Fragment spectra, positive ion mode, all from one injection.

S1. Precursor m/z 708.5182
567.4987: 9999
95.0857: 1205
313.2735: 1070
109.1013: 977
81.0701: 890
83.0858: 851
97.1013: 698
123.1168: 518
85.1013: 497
Composition C37H75NO9P+; not identified further. Likely class: Glycerophospholipids. Observed at 5.0 min.
Fragment ions: 567.4987 C35H67O5+ loss of C2H8NO4P; 313.2735 C19H37O3+; 123.1168 C9H15+; 109.1013 C8H13+; 97.1013 C7H13+; 95.0857 C7H11+; 85.1013 C6H13+; 83.0858 C6H11+; 81.0701 C6H9+

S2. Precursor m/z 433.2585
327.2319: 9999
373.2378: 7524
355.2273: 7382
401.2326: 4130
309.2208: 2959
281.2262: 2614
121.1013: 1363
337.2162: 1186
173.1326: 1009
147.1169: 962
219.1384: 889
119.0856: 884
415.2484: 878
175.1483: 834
Ion C25H37O6+, likely [M+H]+ of C25H36O6; structure open. Observed at 5.0 min.
Fragment ions: 415.2484 C25H35O5+ loss of H2O; 401.2326 C24H33O5+ loss of CH4O; 373.2378 C23H33O4+ loss of C2H4O2; 355.2273 C23H31O3+ loss of C2H6O3; 337.2162 C23H29O2+ loss of C2H8O4; 327.2319 C22H31O2+ loss of C3H6O4; 309.2208 C22H29O+ loss of C3H8O5; 281.2262 C21H29+ loss of C4H8O6; 219.1384 C14H19O2+; 175.1483 C13H19+; 173.1326 C13H17+; 147.1169 C11H15+; 121.1013 C9H13+; 119.0856 C9H11+

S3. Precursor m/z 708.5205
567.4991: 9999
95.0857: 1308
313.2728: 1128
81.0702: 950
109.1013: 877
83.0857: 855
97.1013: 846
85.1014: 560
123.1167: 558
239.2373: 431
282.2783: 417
Composition C37H75NO9P+; not identified further. Likely class: Glycerophospholipids. Observed at 4.5 min.
Fragment ions: 567.4991 C35H67O5+ loss of C2H8NO4P; 313.2728 C19H37O3+; 282.2783 C18H36NO+; 239.2373 C16H31O+; 123.1167 C9H15+; 109.1013 C8H13+; 97.1013 C7H13+; 95.0857 C7H11+; 85.1014 C6H13+; 83.0857 C6H11+; 81.0702 C6H9+

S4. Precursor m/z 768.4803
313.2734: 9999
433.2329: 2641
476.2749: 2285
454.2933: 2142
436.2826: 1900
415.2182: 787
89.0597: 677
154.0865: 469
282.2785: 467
No confident match or formula. Observed at 5.1 min.

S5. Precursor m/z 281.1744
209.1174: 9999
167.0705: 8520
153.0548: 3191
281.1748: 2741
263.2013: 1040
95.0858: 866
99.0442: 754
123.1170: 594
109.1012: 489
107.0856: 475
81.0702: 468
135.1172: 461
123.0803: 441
Composition C16H25O4+; not identified further. Observed at 4.8 min.
Fragment ions: 281.1748 precursor; 209.1174 C12H17O3+ loss of C4H8O; 167.0705 C9H11O3+ loss of C7H14O; 153.0548 C8H9O3+ loss of C8H16O; 135.1172 C10H15+ loss of C6H10O4; 123.1170 C9H15+ loss of C7H10O4; 123.0803 C8H11O+ loss of C8H14O3; 109.1012 C8H13+ loss of C8H12O4; 107.0856 C8H11+ loss of C8H14O4; 99.0442 C5H7O2+ loss of C11H18O2; 95.0858 C7H11+ loss of C9H14O4; 81.0702 C6H9+

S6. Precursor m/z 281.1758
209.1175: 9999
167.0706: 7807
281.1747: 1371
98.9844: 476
Composition C16H25O4+; not identified further. Observed at 4.6 min.
Fragment ions: 281.1747 precursor; 209.1175 C12H17O3+ loss of C4H8O; 167.0706 C9H11O3+ loss of C7H14O

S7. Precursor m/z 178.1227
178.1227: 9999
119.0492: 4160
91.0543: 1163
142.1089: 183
Composition C11H16NO+; not identified further. Observed at 4.7 min.
Fragment ions: 178.1227 precursor; 119.0492 C8H7O+ loss of C3H9N; 91.0543 C7H7+ loss of C4H9NO

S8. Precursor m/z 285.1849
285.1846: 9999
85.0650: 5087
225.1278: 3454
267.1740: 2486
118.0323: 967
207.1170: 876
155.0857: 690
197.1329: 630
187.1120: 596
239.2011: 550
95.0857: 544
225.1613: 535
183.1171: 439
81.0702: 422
Composition C19H25O2+; not identified further. Observed at 5.1 min.
Fragment ions: 285.1846 precursor; 267.1740 C19H23O+ loss of H2O; 225.1278 C16H17O+ loss of C3H8O; 207.1170 C16H15+ loss of C3H10O2; 197.1329 C15H17+ loss of C4H8O2; 187.1120 C13H15O+ loss of C6H10O; 183.1171 C14H15+ loss of C5H10O2; 155.0857 C12H11+ loss of C7H14O2; 95.0857 C7H11+ loss of C12H14O2; 85.0650 C5H9O+; 81.0702 C6H9+

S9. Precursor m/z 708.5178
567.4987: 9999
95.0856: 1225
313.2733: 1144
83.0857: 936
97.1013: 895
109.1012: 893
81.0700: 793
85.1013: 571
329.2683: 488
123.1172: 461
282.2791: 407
Composition C37H75NO9P+; not identified further. Likely class: Glycerophospholipids. Observed at 4.8 min.
Fragment ions: 567.4987 C35H67O5+ loss of C2H8NO4P; 329.2683 C19H37O4+; 313.2733 C19H37O3+; 282.2791 C18H36NO+; 123.1172 C9H15+; 109.1012 C8H13+; 97.1013 C7H13+; 95.0856 C7H11+; 85.1013 C6H13+; 83.0857 C6H11+; 81.0700 C6H9+

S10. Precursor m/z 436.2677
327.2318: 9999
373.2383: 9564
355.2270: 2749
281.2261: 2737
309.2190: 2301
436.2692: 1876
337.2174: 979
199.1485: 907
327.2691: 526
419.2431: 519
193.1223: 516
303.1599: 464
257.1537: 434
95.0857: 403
Ion C24H38NO6+, likely [M+NH4]+ of C24H34O6; structure open. Observed at 4.9 min.
Fragment ions: 436.2692 precursor; 419.2431 C24H35O6+ loss of NH3; 373.2383 C23H33O4+ loss of CH5NO2; 355.2270 C23H31O3+ loss of CH7NO3; 337.2174 C23H29O2+ loss of CH9NO4; 327.2691 C23H35O+ loss of CH3NO5; 327.2318 C22H31O2+ loss of C2H7NO4; 303.1599 C18H23O4+ loss of C6H15NO2; 281.2261 C21H29+ loss of C3H9NO6; 257.1537 C17H21O2+ loss of C7H17NO4; 199.1485 C15H19+; 193.1223 C12H17O2+; 95.0857 C7H11+
Ranked candidates for C24H34O6 [M+NH4]+: CC(C)C1=CC23CCC4C(C)(C(=O)O)CCCC4(C)C2CC1C(C(=O)O)C3C(=O)O, p=0.36; CC(C)C1=CC23CCC4C(C)(C(=O)O)CCCC4(C)C2CC1C(OC=O)C3C(=O)O, p=0.06; CC(C)C12C=C3C(CC4C(C)(C(=O)O)CCCC4(C)C3CC1)C(C(=O)O)C2C(=O)O, p=0.04; none of these, p=0.54

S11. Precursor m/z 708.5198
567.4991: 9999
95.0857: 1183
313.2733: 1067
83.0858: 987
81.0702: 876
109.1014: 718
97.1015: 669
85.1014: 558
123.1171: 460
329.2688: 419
Composition C37H75NO9P+; not identified further. Likely class: Glycerophospholipids. Observed at 5.0 min.
Fragment ions: 567.4991 C35H67O5+ loss of C2H8NO4P; 329.2688 C19H37O4+; 313.2733 C19H37O3+; 123.1171 C9H15+; 109.1014 C8H13+; 97.1015 C7H13+; 95.0857 C7H11+; 85.1014 C6H13+; 83.0858 C6H11+; 81.0702 C6H9+

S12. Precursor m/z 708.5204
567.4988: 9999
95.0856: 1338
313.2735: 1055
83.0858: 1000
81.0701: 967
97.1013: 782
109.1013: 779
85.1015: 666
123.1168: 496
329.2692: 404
Composition C37H75NO9P+; not identified further. Likely class: Glycerophospholipids. Observed at 5.0 min.
Fragment ions: 567.4988 C35H67O5+ loss of C2H8NO4P; 329.2692 C19H37O4+; 313.2735 C19H37O3+; 123.1168 C9H15+; 109.1013 C8H13+; 97.1013 C7H13+; 95.0856 C7H11+; 85.1015 C6H13+; 83.0858 C6H11+; 81.0701 C6H9+

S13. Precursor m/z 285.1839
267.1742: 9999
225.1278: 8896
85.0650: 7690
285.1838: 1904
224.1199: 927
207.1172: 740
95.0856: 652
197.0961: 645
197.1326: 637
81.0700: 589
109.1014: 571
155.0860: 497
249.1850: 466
Composition C19H25O2+; not identified further. Observed at 4.8 min.
Fragment ions: 285.1838 precursor; 267.1742 C19H23O+ loss of H2O; 225.1278 C16H17O+ loss of C3H8O; 207.1172 C16H15+ loss of C3H10O2; 197.1326 C15H17+ loss of C4H8O2; 197.0961 C14H13O+ loss of C5H12O; 155.0860 C12H11+ loss of C7H14O2; 109.1014 C8H13+ loss of C11H12O2; 95.0856 C7H11+ loss of C12H14O2; 85.0650 C5H9O+; 81.0700 C6H9+

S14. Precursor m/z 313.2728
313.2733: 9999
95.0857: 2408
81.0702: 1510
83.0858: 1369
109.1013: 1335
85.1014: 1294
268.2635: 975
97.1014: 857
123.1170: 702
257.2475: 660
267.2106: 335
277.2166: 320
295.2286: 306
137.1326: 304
Composition C19H37O3+; not identified further. Observed at 4.9 min.
Fragment ions: 313.2733 precursor; 257.2475 C16H33O2+ loss of C3H4O; 137.1326 C10H17+ loss of C9H20O3; 123.1170 C9H15+ loss of C10H22O3; 109.1013 C8H13+; 97.1014 C7H13+; 95.0857 C7H11+; 85.1014 C6H13+; 83.0858 C6H11+; 81.0702 C6H9+

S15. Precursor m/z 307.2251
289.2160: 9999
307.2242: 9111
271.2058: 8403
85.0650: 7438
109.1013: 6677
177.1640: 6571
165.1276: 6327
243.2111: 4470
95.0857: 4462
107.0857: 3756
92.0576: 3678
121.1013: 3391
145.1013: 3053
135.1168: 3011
Unassigned. Observed at 5.1 min.

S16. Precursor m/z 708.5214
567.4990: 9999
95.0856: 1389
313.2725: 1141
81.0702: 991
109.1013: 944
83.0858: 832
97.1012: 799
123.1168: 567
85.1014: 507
Composition C37H75NO9P+; not identified further. Likely class: Glycerophospholipids. Observed at 4.9 min.
Fragment ions: 567.4990 C35H67O5+ loss of C2H8NO4P; 313.2725 C19H37O3+; 123.1168 C9H15+; 109.1013 C8H13+; 97.1012 C7H13+; 95.0856 C7H11+; 85.1014 C6H13+; 83.0858 C6H11+; 81.0702 C6H9+

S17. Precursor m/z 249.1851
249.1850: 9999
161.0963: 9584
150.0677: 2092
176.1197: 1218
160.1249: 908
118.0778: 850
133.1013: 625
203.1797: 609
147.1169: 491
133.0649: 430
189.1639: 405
Tentative composition C16H25O2+. Observed at 5.2 min.
Fragment ions: 249.1850 precursor; 203.1797 C15H23+ loss of CH2O2; 189.1639 C14H21+ loss of C2H4O2; 176.1197 C12H16O+•; 161.0963 C11H13O+ loss of C5H12O; 150.0677 C9H10O2+•; 147.1169 C11H15+ loss of C5H10O2; 133.1013 C10H13+ loss of C6H12O2; 133.0649 C9H9O+ loss of C7H16O

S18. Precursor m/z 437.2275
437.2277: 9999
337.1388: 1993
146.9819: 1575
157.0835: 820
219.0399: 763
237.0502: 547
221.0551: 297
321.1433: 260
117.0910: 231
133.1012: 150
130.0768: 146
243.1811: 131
Ion C18H39NaO8P+, likely [M+Na]+ of C18H39O8P; structure open. Likely class: Organic phosphoric acids and derivatives. Observed at 4.4 min.
Fragment ions: 437.2277 precursor; 337.1388 C12H27NaO7P+ loss of C6H12O; 321.1433 C12H27NaO6P+ loss of C6H12O2; 237.0502 C6H15NaO6P+; 221.0551 C6H15NaO5P+; 219.0399 C6H13NaO5P+; 157.0835 C6H14NaO3+; 146.9819 C2H5NaO4P+; 133.1012 C10H13+; 117.0910 C6H13O2+
Ranked candidates for C18H39O8P [M+Na]+: bis(2-butoxyethyl) 2-(4-hydroxybutoxy)ethyl phosphate, CCCCOCCOP(=O)(OCCOCCCC)OCCOCCCCO, p=0.36; bis(2-butoxyethyl) 2-(3-hydroxybutoxy)ethyl phosphate, CCCCOCCOP(=O)(OCCOCCCC)OCCOCCC(C)O, p=0.25; bis(2-butoxyethyl) 2-(2-hydroxybutoxy)ethyl phosphate, CCCCOCCOP(=O)(OCCOCCCC)OCCOCC(O)CC (in silico), p=0.04; none of these, p=0.35

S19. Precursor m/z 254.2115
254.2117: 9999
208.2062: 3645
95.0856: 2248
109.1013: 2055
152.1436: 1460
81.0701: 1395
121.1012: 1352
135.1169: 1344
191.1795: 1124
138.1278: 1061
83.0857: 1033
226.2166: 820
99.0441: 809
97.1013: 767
Composition C15H28NO2+; not identified further. Observed at 4.4 min.
Fragment ions: 254.2117 precursor; 226.2166 C14H28NO+ loss of CO; 208.2062 C14H26N+ loss of CH2O2; 191.1795 C14H23+ loss of CH5NO2; 152.1436 C10H18N+ loss of C5H10O2; 138.1278 C9H16N+ loss of C6H12O2; 135.1169 C10H15+ loss of C5H13NO2; 121.1012 C9H13+ loss of C6H15NO2; 109.1013 C8H13+ loss of C7H15NO2; 99.0441 C5H7O2+ loss of C10H21N; 97.1013 C7H13+ loss of C8H15NO2; 95.0856 C7H11+ loss of C8H17NO2; 83.0857 C6H11+ loss of C9H17NO2; 81.0701 C6H9+ loss of C9H19NO2

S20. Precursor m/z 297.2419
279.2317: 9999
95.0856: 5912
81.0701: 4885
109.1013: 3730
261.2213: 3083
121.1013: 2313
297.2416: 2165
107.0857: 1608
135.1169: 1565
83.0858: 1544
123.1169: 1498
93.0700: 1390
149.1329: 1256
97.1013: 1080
Composition C18H33O3+; not identified further. Observed at 4.9 min.
Fragment ions: 297.2416 precursor; 279.2317 C18H31O2+ loss of H2O; 261.2213 C18H29O+ loss of 2 H2O; 149.1329 C11H17+ loss of C7H16O3; 135.1169 C10H15+ loss of C8H18O3; 123.1169 C9H15+ loss of C9H18O3; 121.1013 C9H13+ loss of C9H20O3; 109.1013 C8H13+ loss of C10H20O3; 107.0857 C8H11+ loss of C10H22O3; 97.1013 C7H13+; 95.0856 C7H11+; 93.0700 C7H9+; 83.0858 C6H11+; 81.0701 C6H9+

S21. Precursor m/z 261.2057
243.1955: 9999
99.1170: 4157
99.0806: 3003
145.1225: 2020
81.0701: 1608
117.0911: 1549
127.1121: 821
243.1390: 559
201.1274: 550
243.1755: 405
Ion C14H29O4+, likely [M+H]+ of C14H28O4; structure open. Likely class: Fatty Acyls. Observed at 4.5 min.
Fragment ions: 243.1955 C14H27O3+ loss of H2O; 145.1225 C8H17O2+ loss of C6H12O2; 127.1121 C8H15O+ loss of C6H14O3; 117.0911 C6H13O2+ loss of C8H16O2; 99.1170 C7H15+ loss of C7H14O4; 99.0806 C6H11O+ loss of C8H18O3; 81.0701 C6H9+ loss of C8H20O4

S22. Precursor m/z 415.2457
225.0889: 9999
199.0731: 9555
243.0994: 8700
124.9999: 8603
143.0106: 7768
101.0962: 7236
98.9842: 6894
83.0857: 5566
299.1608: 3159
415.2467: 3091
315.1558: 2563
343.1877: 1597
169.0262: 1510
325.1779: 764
Level 3: C18H39O8P | [M+H]+ | C(COCCC(C)O)OP(=O)(OCCOCCCC)OCCOCCCC or isomer. Observed at 4.4 min.
Fragment ions: 415.2467 precursor; 343.1877 C14H32O7P+ loss of C4H8O; 315.1558 C12H28O7P+ loss of C6H12O; 299.1608 C12H28O6P+ loss of C6H12O2; 243.0994 C8H20O6P+ loss of C10H20O2; 225.0889 C8H18O5P+ loss of C10H22O3; 199.0731 C6H16O5P+; 169.0262 C4H10O5P+; 143.0106 C2H8O5P+; 124.9999 C2H6O4P+; 101.0962 C6H13O+; 98.9842 H4O4P+; 83.0857 C6H11+

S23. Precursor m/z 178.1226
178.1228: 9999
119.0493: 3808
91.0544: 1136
Composition C11H16NO+; not identified further. Observed at 4.6 min.
Fragment ions: 178.1228 precursor; 119.0493 C8H7O+ loss of C3H9N; 91.0544 C7H7+ loss of C4H9NO
Ranked candidates for C11H16NO [M]+: trimethyl(phenacyl)azanium, C[N+](C)(C)CC(=O)c1ccccc1, p=0.28; (2-formylphenyl)methyl-trimethylazanium, C[N+](C)(C)Cc1ccccc1C=O, p=0.18; [(E)-2-(4-hydroxyphenyl)ethenyl]-trimethylazanium, C[N+](C)(C)C=Cc1ccc(O)cc1, p=0.13; trimethyl-(4-methylbenzoyl)azanium, Cc1ccc(C(=O)[N+](C)(C)C)cc1, p=0.05; none of these, p=0.36

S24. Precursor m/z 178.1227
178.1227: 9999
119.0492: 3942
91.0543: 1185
Composition C11H16NO+; not identified further. Observed at 4.5 min.
Fragment ions: 178.1227 precursor; 119.0492 C8H7O+ loss of C3H9N; 91.0543 C7H7+ loss of C4H9NO

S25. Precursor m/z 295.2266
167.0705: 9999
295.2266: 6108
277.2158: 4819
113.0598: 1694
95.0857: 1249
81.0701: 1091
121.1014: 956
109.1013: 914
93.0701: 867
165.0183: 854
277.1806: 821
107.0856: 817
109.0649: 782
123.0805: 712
Composition C18H31O3+; not identified further. Observed at 5.0 min.
Fragment ions: 295.2266 precursor; 277.2158 C18H29O2+ loss of H2O; 167.0705 C9H11O3+ loss of C9H20; 123.0805 C8H11O+ loss of C10H20O2; 121.1014 C9H13+ loss of C9H18O3; 113.0598 C6H9O2+ loss of C12H22O; 109.1013 C8H13+ loss of C10H18O3; 109.0649 C7H9O+ loss of C11H22O2; 107.0856 C8H11+ loss of C10H20O3; 95.0857 C7H11+; 93.0701 C7H9+; 81.0701 C6H9+

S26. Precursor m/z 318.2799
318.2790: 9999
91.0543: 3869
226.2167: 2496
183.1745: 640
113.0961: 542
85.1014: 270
Composition C21H36NO+; not identified further. Likely class: Benzene and substituted derivatives. Observed at 4.3 min.
Fragment ions: 318.2790 precursor; 226.2167 C14H28NO+ loss of C7H8; 183.1745 C12H23O+ loss of C9H13N; 113.0961 C7H13O+; 91.0543 C7H7+; 85.1014 C6H13+

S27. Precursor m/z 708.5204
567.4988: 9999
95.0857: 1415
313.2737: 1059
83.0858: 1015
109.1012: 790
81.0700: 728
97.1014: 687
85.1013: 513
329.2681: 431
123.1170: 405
Composition C37H75NO9P+; not identified further. Likely class: Glycerophospholipids. Observed at 4.8 min.
Fragment ions: 567.4988 C35H67O5+ loss of C2H8NO4P; 329.2681 C19H37O4+; 313.2737 C19H37O3+; 123.1170 C9H15+; 109.1012 C8H13+; 97.1014 C7H13+; 95.0857 C7H11+; 85.1013 C6H13+; 83.0858 C6H11+; 81.0700 C6H9+

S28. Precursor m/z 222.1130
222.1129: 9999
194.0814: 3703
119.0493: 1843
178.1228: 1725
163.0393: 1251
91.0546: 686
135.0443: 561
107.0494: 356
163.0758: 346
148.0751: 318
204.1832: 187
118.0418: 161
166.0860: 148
Ion C12H16NO3+, likely [M+H]+ of C12H15NO3; structure open. Observed at 4.6 min.
Fragment ions: 222.1129 precursor; 194.0814 C10H12NO3+ loss of C2H4; 178.1228 C11H16NO+ loss of CO2; 166.0860 C9H12NO2+ loss of C3H4O; 163.0758 C10H11O2+ loss of C2H5NO; 163.0393 C9H7O3+ loss of C3H9N; 148.0751 C9H10NO+ loss of C3H6O2; 135.0443 C8H7O2+ loss of C4H9NO; 119.0493 C8H7O+ loss of C4H9NO2; 107.0494 C7H7O+ loss of C5H9NO2; 91.0546 C7H7+ loss of C5H9NO3

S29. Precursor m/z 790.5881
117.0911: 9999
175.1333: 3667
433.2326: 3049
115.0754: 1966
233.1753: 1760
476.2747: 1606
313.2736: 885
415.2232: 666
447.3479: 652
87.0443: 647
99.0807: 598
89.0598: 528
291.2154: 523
Composition C39H84NO14+; not identified further. Likely class: Organooxygen compounds. Observed at 5.1 min.
Fragment ions: 433.2326 C20H35NO9+•; 313.2736 C19H37O3+; 291.2154 C15H31O5+; 233.1753 C12H25O4+; 175.1333 C9H19O3+; 117.0911 C6H13O2+; 115.0754 C6H11O2+; 99.0807 C6H11O+; 89.0598 C4H9O2+; 87.0443 C4H7O2+

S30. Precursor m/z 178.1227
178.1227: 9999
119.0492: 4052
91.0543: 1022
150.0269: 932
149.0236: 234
Composition C11H16NO+; not identified further. Observed at 4.4 min.
Fragment ions: 178.1227 precursor; 119.0492 C8H7O+ loss of C3H9N; 91.0543 C7H7+ loss of C4H9NO
Ranked candidates for C11H16NO [M]+: trimethyl(phenacyl)azanium, C[N+](C)(C)CC(=O)c1ccccc1, p=0.31; none of these, p=0.69

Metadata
Organism or sample type: Amycolatopsis
MS platform: Q-Exactive
Preparation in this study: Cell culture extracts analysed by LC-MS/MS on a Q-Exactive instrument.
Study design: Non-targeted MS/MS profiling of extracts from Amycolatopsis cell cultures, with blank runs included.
Material: cell culture extract
Method: Q-Exactive LC-MS/MS
Data set: Amycolatopsis Extracts
